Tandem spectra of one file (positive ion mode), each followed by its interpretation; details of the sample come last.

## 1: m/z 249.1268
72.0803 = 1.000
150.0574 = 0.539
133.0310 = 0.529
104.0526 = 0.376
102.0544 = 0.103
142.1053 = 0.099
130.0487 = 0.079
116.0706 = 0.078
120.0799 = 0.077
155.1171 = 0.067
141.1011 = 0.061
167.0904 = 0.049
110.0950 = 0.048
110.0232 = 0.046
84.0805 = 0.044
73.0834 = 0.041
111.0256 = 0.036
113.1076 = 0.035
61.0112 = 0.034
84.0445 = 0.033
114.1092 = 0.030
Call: Level 3: C10H20N2O3S | [M+H]+ | CSCCC(NC(=O)C(N)C(C)C)C(=O)O or isomer. (Organic acids and derivatives / Carboxylic acids and derivatives). Observed at 35 s.

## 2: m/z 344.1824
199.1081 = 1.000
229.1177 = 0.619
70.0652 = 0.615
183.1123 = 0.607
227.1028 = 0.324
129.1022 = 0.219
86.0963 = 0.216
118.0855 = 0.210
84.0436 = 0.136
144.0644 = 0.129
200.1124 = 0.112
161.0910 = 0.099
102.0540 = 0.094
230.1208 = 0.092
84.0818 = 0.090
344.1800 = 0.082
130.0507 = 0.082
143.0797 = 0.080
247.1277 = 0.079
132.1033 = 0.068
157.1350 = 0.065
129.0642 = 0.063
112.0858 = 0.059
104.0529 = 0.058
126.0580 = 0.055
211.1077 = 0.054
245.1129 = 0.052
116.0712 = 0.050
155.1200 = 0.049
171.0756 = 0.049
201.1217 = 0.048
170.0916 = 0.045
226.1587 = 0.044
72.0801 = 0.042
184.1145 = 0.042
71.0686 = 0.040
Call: Ion C15H26N3O6+, likely [M+H]+ of C15H25N3O6; structure open. Observed at 47 s.
Possible structures for C15H25N3O6 [M+H]+ (probability): Pro-Glu-Val, CC(C)C(NC(=O)C(CCC(=O)O)NC(=O)C1CCCN1)C(=O)O (0.20) | none of these (0.80)

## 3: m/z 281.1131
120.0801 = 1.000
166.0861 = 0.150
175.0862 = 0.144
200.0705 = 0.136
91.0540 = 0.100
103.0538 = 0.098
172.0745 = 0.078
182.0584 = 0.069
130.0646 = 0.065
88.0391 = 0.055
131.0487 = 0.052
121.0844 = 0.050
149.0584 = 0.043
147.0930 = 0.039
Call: [M+H]+ of Asp-Phe (C13H16N2O5); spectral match. NC(CC(=O)O)C(O)=NC(Cc1ccccc1)C(=O)O. Belongs to Organic acids and derivatives > Carboxylic acids and derivatives. Observed at 63 s.

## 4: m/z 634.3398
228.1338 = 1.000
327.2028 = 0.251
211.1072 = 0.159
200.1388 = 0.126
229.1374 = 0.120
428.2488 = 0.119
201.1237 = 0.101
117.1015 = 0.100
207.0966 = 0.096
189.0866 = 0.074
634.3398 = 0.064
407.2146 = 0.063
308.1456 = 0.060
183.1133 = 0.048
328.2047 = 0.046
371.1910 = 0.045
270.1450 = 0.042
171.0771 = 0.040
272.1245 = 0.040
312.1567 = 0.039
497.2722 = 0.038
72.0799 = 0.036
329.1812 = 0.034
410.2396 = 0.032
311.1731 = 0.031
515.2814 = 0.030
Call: Ion C26H48N7O11+, likely [M+H]+ of C26H47N7O11; structure open. Class: Carboxylic acids and derivatives. Observed at 65 s.
Possible structures for C26H47N7O11 [M+H]+ (probability): CC(C)C(N)C(=O)NC(CCC(N)=O)C(=O)NC(C(=O)NC(C(=O)NC(CO)C(=O)NC(C(=O)O)C(C)O)C(C)O)C(C)C (in silico) (0.17) | none of these (0.83)

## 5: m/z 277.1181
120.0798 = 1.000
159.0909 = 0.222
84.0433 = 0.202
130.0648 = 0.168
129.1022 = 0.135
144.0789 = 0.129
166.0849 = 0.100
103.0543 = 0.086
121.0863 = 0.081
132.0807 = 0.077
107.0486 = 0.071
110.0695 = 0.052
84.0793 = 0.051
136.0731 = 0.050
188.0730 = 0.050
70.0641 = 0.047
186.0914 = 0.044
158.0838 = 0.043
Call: The ion is C14H17N2O4+. Class: Carboxylic acids and derivatives. Observed at 67 s.

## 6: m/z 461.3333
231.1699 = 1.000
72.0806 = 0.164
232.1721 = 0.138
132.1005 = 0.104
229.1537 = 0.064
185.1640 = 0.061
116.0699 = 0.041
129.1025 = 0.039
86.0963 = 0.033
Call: The ion is C22H45N4O6+. Class: Carboxylic acids and derivatives. Observed at 74 s.

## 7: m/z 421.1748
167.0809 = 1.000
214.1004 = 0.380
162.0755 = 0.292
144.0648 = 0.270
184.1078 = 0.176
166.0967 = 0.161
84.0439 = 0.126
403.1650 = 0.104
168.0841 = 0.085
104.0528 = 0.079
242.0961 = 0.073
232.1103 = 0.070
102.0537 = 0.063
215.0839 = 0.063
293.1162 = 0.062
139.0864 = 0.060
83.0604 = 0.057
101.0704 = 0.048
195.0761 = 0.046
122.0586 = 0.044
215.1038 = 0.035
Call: Ion C16H29N4O7S+, likely [M+H]+ of C16H28N4O7S; structure open. Observed at 79 s.
Possible structures for C16H28N4O7S [M+H]+ (probability): COC(=O)C(CCC(=O)O)NC(=O)C(CCSC)NC(=O)C(N)CCC(N)=O (in silico) (0.19) | none of these (0.81)

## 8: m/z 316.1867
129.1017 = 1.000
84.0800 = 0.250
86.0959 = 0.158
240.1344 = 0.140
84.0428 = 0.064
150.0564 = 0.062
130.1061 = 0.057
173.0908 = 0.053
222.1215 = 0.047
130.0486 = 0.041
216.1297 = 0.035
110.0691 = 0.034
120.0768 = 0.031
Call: The ion is C14H26N3O5+. This ion alone may not settle the call. Observed at 87 s.

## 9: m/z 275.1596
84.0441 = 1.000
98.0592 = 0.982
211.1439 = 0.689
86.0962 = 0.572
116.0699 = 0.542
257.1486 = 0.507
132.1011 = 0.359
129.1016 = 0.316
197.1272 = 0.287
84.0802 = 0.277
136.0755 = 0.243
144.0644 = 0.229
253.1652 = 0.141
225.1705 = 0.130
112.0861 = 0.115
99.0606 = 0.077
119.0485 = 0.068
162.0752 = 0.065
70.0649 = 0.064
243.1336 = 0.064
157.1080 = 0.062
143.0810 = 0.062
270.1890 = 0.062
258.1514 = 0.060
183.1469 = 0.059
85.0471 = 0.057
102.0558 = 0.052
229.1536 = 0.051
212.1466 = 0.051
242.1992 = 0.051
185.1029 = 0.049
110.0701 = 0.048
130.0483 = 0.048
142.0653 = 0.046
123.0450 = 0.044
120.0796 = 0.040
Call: Ion C12H23N2O5+, likely [M+H]+ of C12H22N2O5; structure open. Class: Carboxylic acids and derivatives. Observed at 89 s.

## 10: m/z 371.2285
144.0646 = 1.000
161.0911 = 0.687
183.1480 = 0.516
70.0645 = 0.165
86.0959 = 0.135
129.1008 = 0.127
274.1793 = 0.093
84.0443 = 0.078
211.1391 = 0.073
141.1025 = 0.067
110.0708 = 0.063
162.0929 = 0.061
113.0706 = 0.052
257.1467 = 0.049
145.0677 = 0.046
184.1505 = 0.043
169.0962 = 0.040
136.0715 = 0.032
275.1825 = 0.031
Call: Ion C17H31N4O5+, likely [M+H]+ of C17H30N4O5; structure open. Class: Carboxylic acids and derivatives. Observed at 91 s.
Possible structures for C17H30N4O5 [M+H]+ (probability): CCC(C)C(NC(=O)C1CCCN1)C(=O)NC(CCC(N)=O)C(=O)OC (in silico) (0.17) | COC(=O)C(CCC(N)=O)NC(=O)C(CC(C)C)NC(=O)C1CCCN1 (in silico) (0.05) | none of these (0.78)

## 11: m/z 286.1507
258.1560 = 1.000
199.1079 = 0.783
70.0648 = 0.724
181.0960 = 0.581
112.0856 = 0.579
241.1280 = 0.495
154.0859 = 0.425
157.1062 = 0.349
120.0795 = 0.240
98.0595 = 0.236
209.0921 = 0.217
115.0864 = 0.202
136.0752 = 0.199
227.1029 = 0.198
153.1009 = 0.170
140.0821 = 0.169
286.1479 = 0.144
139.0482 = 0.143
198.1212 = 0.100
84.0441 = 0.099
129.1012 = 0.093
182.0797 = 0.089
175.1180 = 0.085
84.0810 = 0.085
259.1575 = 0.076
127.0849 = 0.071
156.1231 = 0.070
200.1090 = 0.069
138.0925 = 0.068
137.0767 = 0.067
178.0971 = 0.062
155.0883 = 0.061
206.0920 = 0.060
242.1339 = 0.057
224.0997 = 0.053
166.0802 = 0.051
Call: The ion is C11H20N5O4+. Class: Carboxylic acids and derivatives. Observed at 95 s.
Possible structures for C11H19N5O4 [M+H]+ (probability): cyclo(L-arginyl-glutamyl), N=C(N)NCCCC1NC(=O)C(CCC(=O)O)NC1=O (0.13) | none of these (0.87)

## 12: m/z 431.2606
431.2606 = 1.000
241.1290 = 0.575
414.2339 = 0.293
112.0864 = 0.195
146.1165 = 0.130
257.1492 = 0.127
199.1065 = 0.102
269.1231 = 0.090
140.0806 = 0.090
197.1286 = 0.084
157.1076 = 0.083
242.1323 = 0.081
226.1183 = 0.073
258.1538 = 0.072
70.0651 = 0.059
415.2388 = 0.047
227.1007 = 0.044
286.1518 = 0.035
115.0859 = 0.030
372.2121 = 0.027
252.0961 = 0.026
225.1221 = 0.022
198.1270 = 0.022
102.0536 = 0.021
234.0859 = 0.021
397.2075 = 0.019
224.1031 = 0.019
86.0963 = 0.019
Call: Ion C18H35N6O6+, likely [M+H]+ of C18H34N6O6; structure open. Class: Polypeptides. Observed at 96 s.

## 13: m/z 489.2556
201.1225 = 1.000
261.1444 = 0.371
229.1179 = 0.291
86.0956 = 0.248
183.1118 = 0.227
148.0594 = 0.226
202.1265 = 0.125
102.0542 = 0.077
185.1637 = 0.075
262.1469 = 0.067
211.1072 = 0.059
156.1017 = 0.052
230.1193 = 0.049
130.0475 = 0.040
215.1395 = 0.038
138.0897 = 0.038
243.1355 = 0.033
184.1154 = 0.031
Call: The ion is C21H37N4O9+. Class: Polypeptides. Observed at 98 s.

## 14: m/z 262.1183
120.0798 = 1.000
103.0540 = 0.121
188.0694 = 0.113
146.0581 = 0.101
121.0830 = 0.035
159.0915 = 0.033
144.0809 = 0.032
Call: Ion C13H16N3O3+, likely [M+H]+ of C13H15N3O3; structure open. Class: Carboxylic acids and derivatives. Observed at 99 s.
Possible structures for C13H15N3O3 [M+H]+ (probability): Glycyl-tryptophan, NCC(=O)NC(Cc1c[nH]c2ccccc12)C(=O)O (0.36) | none of these (0.64)

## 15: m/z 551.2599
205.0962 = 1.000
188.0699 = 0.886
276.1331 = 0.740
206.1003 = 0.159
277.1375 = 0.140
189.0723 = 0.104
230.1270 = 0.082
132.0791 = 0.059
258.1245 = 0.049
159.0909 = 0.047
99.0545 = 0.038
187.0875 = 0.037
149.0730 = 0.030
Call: The ion is C28H35N6O6+. Class: Carboxylic acids and derivatives. Observed at 103 s.

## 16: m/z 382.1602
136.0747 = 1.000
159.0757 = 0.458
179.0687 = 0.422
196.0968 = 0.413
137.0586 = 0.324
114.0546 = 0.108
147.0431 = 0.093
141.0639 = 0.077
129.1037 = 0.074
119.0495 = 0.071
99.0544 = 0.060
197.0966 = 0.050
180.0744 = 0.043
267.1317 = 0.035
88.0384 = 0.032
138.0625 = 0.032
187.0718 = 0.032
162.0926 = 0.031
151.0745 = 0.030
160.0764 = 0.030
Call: Ion C17H24N3O7+, likely [M+H]+ of C17H23N3O7; structure open. Class: Polypeptides. Observed at 109 s.
Possible structures for C17H23N3O7 [M+H]+ (probability): COC(=O)C(Cc1ccc(O)cc1)NC(=O)C(C)NC(=O)C(N)CC(=O)O (in silico) (0.22) | none of these (0.78)

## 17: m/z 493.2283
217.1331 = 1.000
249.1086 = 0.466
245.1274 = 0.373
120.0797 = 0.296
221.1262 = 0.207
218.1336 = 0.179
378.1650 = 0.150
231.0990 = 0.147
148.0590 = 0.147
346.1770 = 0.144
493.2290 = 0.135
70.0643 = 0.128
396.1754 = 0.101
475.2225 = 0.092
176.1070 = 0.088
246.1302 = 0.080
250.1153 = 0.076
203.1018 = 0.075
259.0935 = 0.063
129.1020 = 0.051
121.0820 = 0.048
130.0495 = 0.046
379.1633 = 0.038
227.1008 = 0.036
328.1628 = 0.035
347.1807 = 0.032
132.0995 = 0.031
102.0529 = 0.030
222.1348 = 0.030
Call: Ion C23H33N4O8+, likely [M+H]+ of C23H32N4O8; structure open. Class: Polypeptides. Observed at 114 s.
Possible structures for C23H32N4O8 [M+H]+ (probability): CC(O)C(NC(=O)C(Cc1ccccc1)NC(=O)C1CCCN1)C(=O)NC(CCC(=O)O)C(=O)O (in silico) (0.20) | none of these (0.80)

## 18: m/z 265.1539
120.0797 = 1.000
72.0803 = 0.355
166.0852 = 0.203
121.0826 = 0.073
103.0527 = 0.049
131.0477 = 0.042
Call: The ion is C14H21N2O3+. Class: Carboxylic acids and derivatives. Observed at 128 s.

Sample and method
Species: Mus musculus
Mass spectrometer: impact
Preparation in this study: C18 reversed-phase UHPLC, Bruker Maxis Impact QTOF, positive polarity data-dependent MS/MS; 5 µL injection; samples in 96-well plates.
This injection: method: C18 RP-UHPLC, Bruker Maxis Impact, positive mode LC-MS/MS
Tags: GNPS, Metabolomics, mus musculus
MassIVE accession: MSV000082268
